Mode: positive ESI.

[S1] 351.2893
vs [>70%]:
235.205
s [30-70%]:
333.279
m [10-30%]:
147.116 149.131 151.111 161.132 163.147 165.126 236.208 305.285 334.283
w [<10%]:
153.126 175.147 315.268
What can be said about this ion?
Likely formula C22H38O3 ([M+H]+, ion C22H39O3+). Observed at 4.2 min.
Assigned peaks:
- 165.126 = C11H17O+
- 235.205 = C16H27O+
- 315.268 = C22H35O+ (loss of 2 H2O)

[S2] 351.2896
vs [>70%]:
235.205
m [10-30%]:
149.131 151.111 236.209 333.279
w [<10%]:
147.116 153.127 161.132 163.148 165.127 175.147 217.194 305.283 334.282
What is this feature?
Likely formula C22H38O3 ([M+H]+, ion C22H39O3+). Observed at 4.2 min.
Assigned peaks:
- 165.127 = C11H17O+
- 217.194 = C16H25+
- 235.205 = C16H27O+
- 305.283 = C21H37O+ (loss of CH2O2)

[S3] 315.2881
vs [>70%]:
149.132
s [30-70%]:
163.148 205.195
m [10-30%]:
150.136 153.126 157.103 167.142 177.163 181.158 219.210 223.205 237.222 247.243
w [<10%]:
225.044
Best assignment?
Likely formula C19H38O3 ([M+H]+, ion C19H39O3+). Class: Fatty Acyls. Observed at 4.3 min.
Assigned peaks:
- 167.142 = C11H19O+
- 219.210 = C16H27+ (loss of C3H12O3)
- 237.222 = C16H29O+ (loss of C3H10O2)

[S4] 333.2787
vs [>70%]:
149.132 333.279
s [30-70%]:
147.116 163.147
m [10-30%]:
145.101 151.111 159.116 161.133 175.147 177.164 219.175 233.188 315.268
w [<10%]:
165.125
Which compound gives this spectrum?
Ion formula C22H37O2+; adduct and structure open. Observed at 4.5 min.
Assigned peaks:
- 159.116 = C12H15+
- 315.268 = C22H35O+ (loss of H2O)

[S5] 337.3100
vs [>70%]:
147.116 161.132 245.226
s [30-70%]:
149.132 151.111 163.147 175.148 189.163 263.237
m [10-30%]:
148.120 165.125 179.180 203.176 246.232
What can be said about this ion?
Likely formula C22H40O2 ([M+H]+, ion C22H41O2+). Class: Fatty Acyls. Observed at 4.8 min.
Assigned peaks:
- 179.180 = C13H23+
- 263.237 = C18H31O+ (loss of C4H10O)

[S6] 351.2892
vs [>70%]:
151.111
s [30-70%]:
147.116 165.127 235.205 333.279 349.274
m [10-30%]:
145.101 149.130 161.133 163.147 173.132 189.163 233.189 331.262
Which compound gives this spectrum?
Ion formula C22H39O3+; adduct and structure open. Observed at 4.9 min.
Assigned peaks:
- 165.127 = C11H17O+
- 173.132 = C13H17+
- 189.163 = C14H21+
- 233.189 = C16H25O+
- 235.205 = C16H27O+

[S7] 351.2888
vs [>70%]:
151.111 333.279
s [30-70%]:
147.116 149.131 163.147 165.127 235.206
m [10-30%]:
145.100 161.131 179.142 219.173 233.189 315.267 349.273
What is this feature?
Likely formula C22H38O3 ([M+H]+, ion C22H39O3+). Observed at 4.9 min.
Assigned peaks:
- 165.127 = C11H17O+
- 219.173 = C15H23O+
- 233.189 = C16H25O+
- 235.206 = C16H27O+
- 315.267 = C22H35O+ (loss of 2 H2O)

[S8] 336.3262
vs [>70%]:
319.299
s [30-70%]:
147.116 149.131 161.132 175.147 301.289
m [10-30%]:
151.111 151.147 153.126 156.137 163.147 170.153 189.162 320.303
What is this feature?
Ion formula C22H42NO+; adduct and structure open. Observed at 5.1 min.
Assigned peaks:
- 151.147 = C11H19+
- 156.137 = C9H18NO+
- 170.153 = C10H20NO+
- 301.289 = C22H37+ (loss of H2O + NH3)
- 319.299 = C22H39O+ (loss of NH3)

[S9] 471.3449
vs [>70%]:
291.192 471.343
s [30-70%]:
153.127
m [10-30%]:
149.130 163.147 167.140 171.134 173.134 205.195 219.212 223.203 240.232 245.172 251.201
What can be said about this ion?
Ion formula C28H48NaO4+; adduct and structure open. This ion alone may not settle the call. Observed at 5.1 min.
Assigned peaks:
- 167.140 = C9H20NaO+
- 205.195 = C15H25+
- 223.203 = C13H28NaO+
- 251.201 = C16H27O2+
- 291.192 = C16H28NaO3+

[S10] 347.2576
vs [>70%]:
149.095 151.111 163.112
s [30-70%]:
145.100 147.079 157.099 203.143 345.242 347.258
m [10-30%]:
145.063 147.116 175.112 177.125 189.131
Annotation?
Ion formula C22H35O3+; adduct and structure open. Observed at 5.3 min.
Assigned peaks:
- 149.095 = C10H13O+
- 163.112 = C11H15O+
- 175.112 = C12H15O+
- 203.143 = C14H19O+
- 347.258 = C22H35O3+ (precursor)

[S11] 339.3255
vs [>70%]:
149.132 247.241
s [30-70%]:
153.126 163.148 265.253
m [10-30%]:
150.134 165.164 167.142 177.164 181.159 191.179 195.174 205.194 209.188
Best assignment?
Likely formula C22H42O2 ([M+H]+, ion C22H43O2+). Class: Fatty Acyls. Observed at 5.3 min.
Assigned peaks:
- 165.164 = C12H21+
- 167.142 = C11H19O+
- 181.159 = C12H21O+
- 195.174 = C13H23O+
- 265.253 = C18H33O+ (loss of C4H10O)

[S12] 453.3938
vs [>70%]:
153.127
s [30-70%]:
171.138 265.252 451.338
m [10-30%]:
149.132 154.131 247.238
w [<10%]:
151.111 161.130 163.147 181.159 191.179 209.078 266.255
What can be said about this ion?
Likely formula C28H52O4 ([M+H]+, ion C28H53O4+). Class: Fatty Acyls. Observed at 5.4 min.
Possible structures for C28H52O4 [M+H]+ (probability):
- 7-[(Z)-octadec-9-enoyl]oxydecanoic acid, CCCCCCCCC=CCCCCCCCC(=O)OC(CCC)CCCCCC(=O)O 12%
- other 88%
Assigned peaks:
- 171.138 = C10H19O2+
- 181.159 = C12H21O+
- 191.179 = C14H23+
- 265.252 = C18H33O+

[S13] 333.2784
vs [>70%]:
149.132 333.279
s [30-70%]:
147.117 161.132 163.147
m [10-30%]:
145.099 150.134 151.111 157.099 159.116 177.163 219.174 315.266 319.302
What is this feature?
Ion formula C22H37O2+; adduct and structure open. Observed at 5.4 min.
Assigned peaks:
- 159.116 = C12H15+
- 219.174 = C15H23O+

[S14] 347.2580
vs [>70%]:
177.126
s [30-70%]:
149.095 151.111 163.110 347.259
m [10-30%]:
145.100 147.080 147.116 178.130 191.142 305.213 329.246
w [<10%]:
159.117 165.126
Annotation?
Ion formula C22H35O3+; adduct and structure open. Observed at 5.4 min.
Assigned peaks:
- 147.080 = C10H11O+
- 159.117 = C12H15+
- 177.126 = C12H17O+
- 191.142 = C13H19O+
- 329.246 = C22H33O2+ (loss of H2O)
- 347.259 = C22H35O3+ (precursor)

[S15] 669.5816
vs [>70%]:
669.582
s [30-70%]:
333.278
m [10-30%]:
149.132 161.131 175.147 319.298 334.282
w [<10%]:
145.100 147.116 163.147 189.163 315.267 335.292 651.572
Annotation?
Ion formula C44H77O4+; adduct and structure open. Class: Fatty Acyls. Observed at 5.5 min.
Assigned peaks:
- 189.163 = C14H21+
- 315.267 = C22H35O+
- 319.298 = C22H39O+
- 651.572 = C44H75O3+ (loss of H2O)
- 669.582 = C44H77O4+ (precursor)

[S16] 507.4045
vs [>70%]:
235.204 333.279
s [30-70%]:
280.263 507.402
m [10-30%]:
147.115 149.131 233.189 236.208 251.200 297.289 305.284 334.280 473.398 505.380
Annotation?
Ion formula C31H55O5+; adduct and structure open. Observed at 5.7 min.
Assigned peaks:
- 233.189 = C16H25O+
- 235.204 = C16H27O+
- 251.200 = C16H27O2+
- 305.284 = C21H37O+
- 507.402 = C31H55O5+ (precursor)

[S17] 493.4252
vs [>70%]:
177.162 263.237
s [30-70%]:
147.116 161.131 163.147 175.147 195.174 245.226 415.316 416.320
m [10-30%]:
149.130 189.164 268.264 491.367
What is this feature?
*OC(CCCCCC)CC(=O)O with * = one 22:2 acyl chain, C31H56O4, [M+H]+ (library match). Observed at 5.9 min.
Assigned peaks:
- 189.164 = C14H21+
- 195.174 = C13H23O+
- 245.226 = C18H29+
- 263.237 = C18H31O+

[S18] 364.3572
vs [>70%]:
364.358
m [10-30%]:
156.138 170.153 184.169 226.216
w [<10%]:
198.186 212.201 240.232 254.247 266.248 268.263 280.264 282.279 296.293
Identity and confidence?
Ion formula C24H46NO+; adduct and structure open. Class: Fatty Acyls. Observed at 6.0 min.
Assigned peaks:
- 156.138 = C9H18NO+
- 170.153 = C10H20NO+
- 184.169 = C11H22NO+
- 198.186 = C12H24NO+
- 212.201 = C13H26NO+
- 226.216 = C14H28NO+
- 240.232 = C15H30NO+
- 254.247 = C16H32NO+
- 266.248 = C17H32NO+ (loss of C7H14)
- 268.263 = C17H34NO+ (loss of C7H12)
- 280.264 = C18H34NO+ (loss of C6H12)
- 282.279 = C18H36NO+ (loss of C6H10)
- 296.293 = C19H38NO+ (loss of C5H8)
- 364.358 = C24H46NO+ (precursor)

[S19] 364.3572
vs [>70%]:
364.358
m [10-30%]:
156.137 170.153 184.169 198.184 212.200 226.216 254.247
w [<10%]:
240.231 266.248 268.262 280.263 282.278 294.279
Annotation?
Ion formula C24H46NO+; adduct and structure open. Class: Fatty Acyls. Observed at 6.0 min.
Assigned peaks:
- 156.137 = C9H18NO+
- 170.153 = C10H20NO+
- 184.169 = C11H22NO+
- 198.184 = C12H24NO+
- 212.200 = C13H26NO+
- 226.216 = C14H28NO+
- 240.231 = C15H30NO+
- 254.247 = C16H32NO+
- 266.248 = C17H32NO+ (loss of C7H14)
- 268.262 = C17H34NO+ (loss of C7H12)
- 280.263 = C18H34NO+ (loss of C6H12)
- 282.278 = C18H36NO+ (loss of C6H10)
- 294.279 = C19H36NO+ (loss of C5H10)
- 364.358 = C24H46NO+ (precursor)

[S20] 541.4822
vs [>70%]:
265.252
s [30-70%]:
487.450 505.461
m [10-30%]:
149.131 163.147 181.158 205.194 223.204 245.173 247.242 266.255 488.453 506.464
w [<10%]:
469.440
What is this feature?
Likely formula C33H64O5 ([M+H]+, ion C33H65O5+). Observed at 6.2 min.
Assigned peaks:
- 181.158 = C12H21O+
- 205.194 = C15H25+
- 245.173 = C13H25O4+
- 247.242 = C18H31+
- 265.252 = C18H33O+
- 469.440 = C33H57O+ (loss of H8O4)
- 487.450 = C33H59O2+ (loss of 3 H2O)
- 505.461 = C33H61O3+ (loss of 2 H2O)

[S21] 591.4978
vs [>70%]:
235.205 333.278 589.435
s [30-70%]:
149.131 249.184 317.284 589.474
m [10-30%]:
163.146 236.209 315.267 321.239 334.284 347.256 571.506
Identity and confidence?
Ion formula C37H67O5+; adduct and structure open. Observed at 6.8 min.
Assigned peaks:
- 235.205 = C16H27O+
- 249.184 = C16H25O2+
- 315.267 = C22H35O+
- 317.284 = C22H37O+
- 347.256 = C22H35O3+

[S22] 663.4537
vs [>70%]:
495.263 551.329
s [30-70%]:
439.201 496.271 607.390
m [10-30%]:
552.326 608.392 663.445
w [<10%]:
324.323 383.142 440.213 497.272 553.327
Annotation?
Neutral formula C42H63O4P ([M+H]+); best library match Tris(2,4-di-tert-butylphenyl)phosphate, SMILES CC(C)(C)c1ccc(OP(=O)(Oc2ccc(C(C)(C)C)cc2C(C)(C)C)Oc2ccc(C(C)(C)C)cc2C(C)(C)C)c(C(C)(C)C)c1. (Organic phosphoric acids and derivatives). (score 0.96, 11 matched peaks). Observed at 7.7 min.
Assigned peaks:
- 439.201 = C26H32O4P+
- 496.271 = C30H41O4P+•
- 551.329 = C34H48O4P+
- 607.390 = C38H56O4P+ (loss of C4H8)
- 663.445 = C42H64O4P+ (precursor)

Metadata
Acquired on: maXis
Study design: Synthetic mixtures of acyl esters were made by esterification with fatty acids of different chain lengths and analysed by LC-MS/MS to create reference MS/MS spectra. These spectra support reverse metabolomics searches of public data. No biological comparison is designed.
Material: synthetic acyl ester mixture with fatty acid C22:2
Run type: standard
Method: LC-MS/MS, maXis Q-ToF, positive mode
Project: Synthetic mixtures of acyl esters
Keywords: acyl esters, lipid
